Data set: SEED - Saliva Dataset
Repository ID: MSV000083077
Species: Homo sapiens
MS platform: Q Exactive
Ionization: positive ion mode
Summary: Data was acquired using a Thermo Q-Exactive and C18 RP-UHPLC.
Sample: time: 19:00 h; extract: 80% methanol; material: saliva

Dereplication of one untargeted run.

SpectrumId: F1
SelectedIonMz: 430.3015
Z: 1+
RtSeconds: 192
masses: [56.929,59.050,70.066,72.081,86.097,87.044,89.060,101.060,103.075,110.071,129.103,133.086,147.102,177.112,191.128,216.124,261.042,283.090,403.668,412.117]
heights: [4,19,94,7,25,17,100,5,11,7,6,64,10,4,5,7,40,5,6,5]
ion: [null,"C3H7O+",null,null,null,"C4H7O2+","C4H9O2+","C5H9O2+","C5H11O2+",null,null,"C6H13O3+","C7H15O3+","C8H17O4+","C9H19O4+","C10H18NO4+",null,null,null,null]
Call: The ion is C19H44NO9+. Confidence 0.98.

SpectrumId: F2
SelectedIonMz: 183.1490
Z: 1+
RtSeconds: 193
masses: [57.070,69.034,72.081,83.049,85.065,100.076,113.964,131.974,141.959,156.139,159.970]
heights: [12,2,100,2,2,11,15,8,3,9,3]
ion: ["C4H9+",null,"C4H10N+",null,null,"C5H10NO+ loss of C5H9N",null,null,null,"C9H18NO+ loss of HCN",null]
Call: The ion is C10H19N2O+. Confidence 1.00.

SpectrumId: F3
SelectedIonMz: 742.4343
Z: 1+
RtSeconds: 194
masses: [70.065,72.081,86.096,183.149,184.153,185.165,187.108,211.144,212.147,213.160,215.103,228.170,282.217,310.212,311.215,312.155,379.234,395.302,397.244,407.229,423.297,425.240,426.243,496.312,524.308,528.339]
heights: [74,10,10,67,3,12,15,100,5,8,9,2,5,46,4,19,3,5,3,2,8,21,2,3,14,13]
ion: ["C4H8N+","C4H10N+","C5H12N+","C10H19N2O+",null,"C10H21N2O+","C8H15N2O3+","C11H19N2O2+",null,"C11H21N2O2+","C9H15N2O4+",null,"C15H28N3O2+","C16H28N3O3+",null,"C14H22N3O5+",null,"C21H39N4O3+",null,null,null,null,null,null,null,null]
Call: C34H60N7O11+; most likely C34H59N7O11 as [M+H]+. No structure assigned. Confidence 1.00.

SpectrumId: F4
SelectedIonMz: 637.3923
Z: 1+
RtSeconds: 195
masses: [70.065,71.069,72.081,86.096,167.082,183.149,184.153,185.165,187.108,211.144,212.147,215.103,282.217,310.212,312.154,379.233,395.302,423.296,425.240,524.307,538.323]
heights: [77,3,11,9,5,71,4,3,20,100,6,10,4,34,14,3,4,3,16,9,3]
ion: ["C4H8N+",null,"C4H10N+","C5H12N+","C8H11N2O2+","C10H19N2O+",null,null,"C8H15N2O3+","C11H19N2O2+",null,"C9H15N2O4+","C15H28N3O2+","C16H28N3O3+","C14H22N3O5+",null,null,null,"C20H33N4O6+","C25H42N5O7+",null]
Call: C31H53N6O8+; most likely C31H52N6O8 as [M+H]+. No structure assigned. Confidence 0.99.

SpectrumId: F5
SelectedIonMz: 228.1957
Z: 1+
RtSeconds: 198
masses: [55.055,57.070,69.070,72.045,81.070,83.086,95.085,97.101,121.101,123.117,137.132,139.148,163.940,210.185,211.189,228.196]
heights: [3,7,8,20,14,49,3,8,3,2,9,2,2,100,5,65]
ion: [null,"C4H9+","C5H9+","C3H6NO+","C6H9+","C6H11+",null,"C7H13+",null,null,"C10H17+ loss of C3H9NO2",null,null,"C13H24NO+ loss of H2O",null,"C13H26NO2+ precursor"]
Call: C13H26NO2+; most likely C13H25NO2 as [M+H]+. No structure assigned. Confidence 0.99.

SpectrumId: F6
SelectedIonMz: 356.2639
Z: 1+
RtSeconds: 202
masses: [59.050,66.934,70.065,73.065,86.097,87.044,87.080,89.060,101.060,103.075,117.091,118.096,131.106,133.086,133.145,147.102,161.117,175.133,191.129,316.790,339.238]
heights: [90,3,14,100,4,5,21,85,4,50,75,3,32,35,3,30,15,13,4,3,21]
ion: ["C3H7O+",null,null,"C4H9O+",null,"C4H7O2+","C5H11O+","C4H9O2+",null,"C5H11O2+","C6H13O2+",null,"C7H15O2+","C6H13O3+",null,"C7H15O3+","C8H17O3+","C9H19O3+",null,null,"C16H35O7+ loss of NH3"]
Call: C16H38NO7+; most likely C16H34O7 as [M+NH4]+. No structure assigned. Confidence 0.99.

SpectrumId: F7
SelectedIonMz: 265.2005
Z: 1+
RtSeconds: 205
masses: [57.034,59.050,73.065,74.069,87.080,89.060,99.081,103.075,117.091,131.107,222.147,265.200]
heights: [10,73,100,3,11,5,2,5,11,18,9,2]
ion: ["C3H5O+","C3H7O+","C4H9O+",null,"C5H11O+","C4H9O2+",null,"C5H11O2+","C6H13O2+","C7H15O2+",null,"C13H29O5+ precursor"]
Call: C13H29O5+; most likely C13H28O5 as [M+H]+. No structure assigned. Confidence 0.98.
Possible structures for C13H28O5 [M+H]+ (probability): 3-[3-[3-(3-methoxypropoxy)propoxy]propoxy]propan-1-ol, COCCCOCCCOCCCOCCCO 0.14; CCOCCOCCCOCCCOCCCO (in silico) 0.05; none of these 0.81

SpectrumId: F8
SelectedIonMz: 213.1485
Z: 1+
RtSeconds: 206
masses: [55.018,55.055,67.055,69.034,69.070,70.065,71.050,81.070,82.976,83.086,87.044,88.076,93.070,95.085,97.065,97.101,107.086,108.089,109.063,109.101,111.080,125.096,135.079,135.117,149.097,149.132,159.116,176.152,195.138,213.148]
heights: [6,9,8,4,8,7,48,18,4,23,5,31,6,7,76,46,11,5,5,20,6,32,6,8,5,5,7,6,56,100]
ion: ["C3H3O+","C4H7+","C5H7+","C4H5O+","C5H9+",null,"C4H7O+","C6H9+",null,"C6H11+","C4H7O2+",null,"C7H9+","C7H11+","C6H9O+","C7H13+","C8H11+",null,null,"C8H13+","C7H11O+","C8H13O+ loss of C4H8O2",null,"C10H15+ loss of C2H6O3","C10H13O+ loss of C2H8O2","C11H17+ loss of CH2O2 + H2O","C12H15+ loss of 3 H2O",null,"C12H19O2+ loss of H2O","C12H21O3+ precursor"]
Call: The ion is C12H21O3+. Confidence 1.00.

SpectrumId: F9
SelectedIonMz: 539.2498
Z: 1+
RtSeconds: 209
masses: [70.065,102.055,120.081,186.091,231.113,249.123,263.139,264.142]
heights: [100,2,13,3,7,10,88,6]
ion: ["C4H8N+",null,"C8H10N+",null,"C13H15N2O2+","C13H17N2O3+","C14H19N2O3+",null]
Call: The ion is C28H35N4O7+. Confidence 0.99.

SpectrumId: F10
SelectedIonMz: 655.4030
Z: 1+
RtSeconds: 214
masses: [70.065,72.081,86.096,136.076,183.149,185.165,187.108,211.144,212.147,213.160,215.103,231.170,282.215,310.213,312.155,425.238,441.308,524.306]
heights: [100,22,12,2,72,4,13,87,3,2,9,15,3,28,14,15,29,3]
ion: ["C4H8N+","C4H10N+","C5H12N+",null,"C10H19N2O+",null,"C8H15N2O3+","C11H19N2O2+",null,null,"C9H15N2O4+","C11H23N2O3+",null,"C16H28N3O3+","C14H22N3O5+","C20H33N4O6+","C22H41N4O5+",null]
Call: C31H55N6O9+; most likely C31H54N6O9 as [M+H]+. No structure assigned. Confidence 1.00.

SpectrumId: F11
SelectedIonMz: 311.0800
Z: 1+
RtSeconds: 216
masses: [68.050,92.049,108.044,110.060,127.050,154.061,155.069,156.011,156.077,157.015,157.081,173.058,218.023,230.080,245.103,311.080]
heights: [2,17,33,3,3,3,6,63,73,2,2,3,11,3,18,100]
ion: [null,"C6H6N+","C6H6NO+","C6H8NO+","C5H7N2O2+","C6H8N3O2+",null,"C6H6NO2S+","C6H10N3O2+",null,null,null,"C6H8N3O4S+ loss of C6H7N",null,"C12H13N4O2+ loss of H2O2S","C12H15N4O4S+ precursor"]
Call: [M+H]+, C12H14N4O4S, COc1cc(NS(=O)(=O)c2ccc(N)cc2)nc(OC)n1, Sulfadimethoxine [level 2] The isomer Sulfadoxine (COc1ncnc(NS(=O)(=O)c2ccc(N)cc2)c1OC) fits about as well.

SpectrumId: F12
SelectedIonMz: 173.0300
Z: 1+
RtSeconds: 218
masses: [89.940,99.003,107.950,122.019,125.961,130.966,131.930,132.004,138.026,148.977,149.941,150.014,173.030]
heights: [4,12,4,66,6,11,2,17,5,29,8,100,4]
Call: Unknown.

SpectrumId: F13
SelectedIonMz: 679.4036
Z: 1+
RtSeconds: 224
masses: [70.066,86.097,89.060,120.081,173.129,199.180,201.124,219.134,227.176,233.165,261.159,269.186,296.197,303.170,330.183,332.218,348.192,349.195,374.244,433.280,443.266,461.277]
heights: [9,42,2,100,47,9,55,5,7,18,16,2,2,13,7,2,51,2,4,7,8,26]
ion: ["C4H8N+","C5H12N+",null,"C8H10N+","C8H17N2O2+","C11H23N2O+","C9H17N2O3+",null,"C12H23N2O2+","C14H21N2O+","C15H21N2O2+",null,null,"C17H23N2O3+",null,null,"C18H26N3O4+",null,"C21H32N3O3+",null,null,null]
Call: C33H55N6O9+; most likely C33H54N6O9 as [M+H]+. No structure assigned. Confidence 0.99.

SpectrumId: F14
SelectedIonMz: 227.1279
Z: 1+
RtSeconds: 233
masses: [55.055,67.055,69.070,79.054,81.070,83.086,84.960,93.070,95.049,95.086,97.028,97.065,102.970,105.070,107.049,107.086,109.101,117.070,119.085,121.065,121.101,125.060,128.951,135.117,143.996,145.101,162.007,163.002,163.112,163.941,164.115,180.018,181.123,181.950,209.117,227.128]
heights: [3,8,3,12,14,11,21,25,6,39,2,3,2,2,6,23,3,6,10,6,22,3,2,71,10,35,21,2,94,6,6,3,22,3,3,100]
ion: [null,"C5H7+",null,"C6H7+","C6H9+","C6H11+",null,"C7H9+","C6H7O+","C7H11+",null,null,null,null,"C7H7O+","C8H11+",null,"C9H9+","C9H11+","C8H9O+","C9H13+",null,null,"C10H15+ loss of C2H4O4",null,"C11H13+ loss of CH6O4",null,null,"C11H15O+ loss of CH2O2 + H2O",null,null,null,"C11H17O2+ loss of CH2O2",null,null,"C12H19O4+ precursor"]
Call: The ion is C12H19O4+. Confidence 1.00.

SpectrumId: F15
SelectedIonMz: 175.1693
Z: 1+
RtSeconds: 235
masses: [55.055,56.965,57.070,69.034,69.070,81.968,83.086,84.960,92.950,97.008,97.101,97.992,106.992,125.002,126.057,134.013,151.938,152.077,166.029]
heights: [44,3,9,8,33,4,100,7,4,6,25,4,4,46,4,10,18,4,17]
ion: ["C4H7+",null,"C4H9+",null,"C5H9+",null,"C6H11+ loss of C4H12O2",null,null,null,"C7H13+ loss of C3H10O2",null,null,null,null,null,null,null,null]
Call: C10H23O2+; most likely C10H22O2 as [M+H]+. No structure assigned. Confidence 0.98.
Possible structures for C10H22O2 [M+H]+ (probability): 1,10-Decanediol, OCCCCCCCCCCO 0.07; 3,7-dimethyloctane-1,7-diol, CC(CCO)CCCC(C)(C)O 0.04; none of these 0.89

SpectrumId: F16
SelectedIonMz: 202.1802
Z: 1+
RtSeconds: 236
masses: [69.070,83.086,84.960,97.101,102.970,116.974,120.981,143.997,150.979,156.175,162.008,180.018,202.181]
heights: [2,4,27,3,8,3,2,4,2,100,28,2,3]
ion: [null,null,null,null,null,null,null,null,null,"C10H22N+ loss of CH2O2",null,null,"C11H24NO2+ precursor"]
Call: C11H24NO2+; most likely C11H23NO2 as [M+H]+. No structure assigned. Confidence 0.99.
Possible structures for C11H23NO2 [M+H]+ (probability): 2-aminoundecanoic acid, CCCCCCCCCC(N)C(=O)O 0.45; CC(C)CCCCCCC(N)C(=O)O (in silico) 0.07; none of these 0.48

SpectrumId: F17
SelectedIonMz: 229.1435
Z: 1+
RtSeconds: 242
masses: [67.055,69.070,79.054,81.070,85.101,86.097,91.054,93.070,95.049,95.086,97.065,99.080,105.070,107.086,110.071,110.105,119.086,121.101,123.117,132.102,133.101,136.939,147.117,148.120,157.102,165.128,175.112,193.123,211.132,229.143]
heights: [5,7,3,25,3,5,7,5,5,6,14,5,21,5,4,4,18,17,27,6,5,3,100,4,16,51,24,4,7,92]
ion: ["C5H7+","C5H9+","C6H7+","C6H9+",null,null,"C7H7+","C7H9+","C6H7O+","C7H11+","C6H9O+","C6H11O+","C8H9+","C8H11+",null,null,"C9H11+","C9H13+","C9H15+",null,"C10H13+ loss of C2H8O4",null,"C11H15+ loss of CH6O4",null,"C12H13+ loss of H8O4","C11H17O+ loss of CH2O2 + H2O","C12H15O+ loss of 3 H2O","C12H17O2+ loss of 2 H2O",null,"C12H21O4+ precursor"]
Call: [M+H]+ of C12H20O4. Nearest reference: FA 12:2;O2; the fit is partial.

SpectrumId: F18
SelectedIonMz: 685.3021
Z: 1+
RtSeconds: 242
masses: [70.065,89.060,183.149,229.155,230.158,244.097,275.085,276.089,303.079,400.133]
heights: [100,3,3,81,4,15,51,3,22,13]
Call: Unknown.
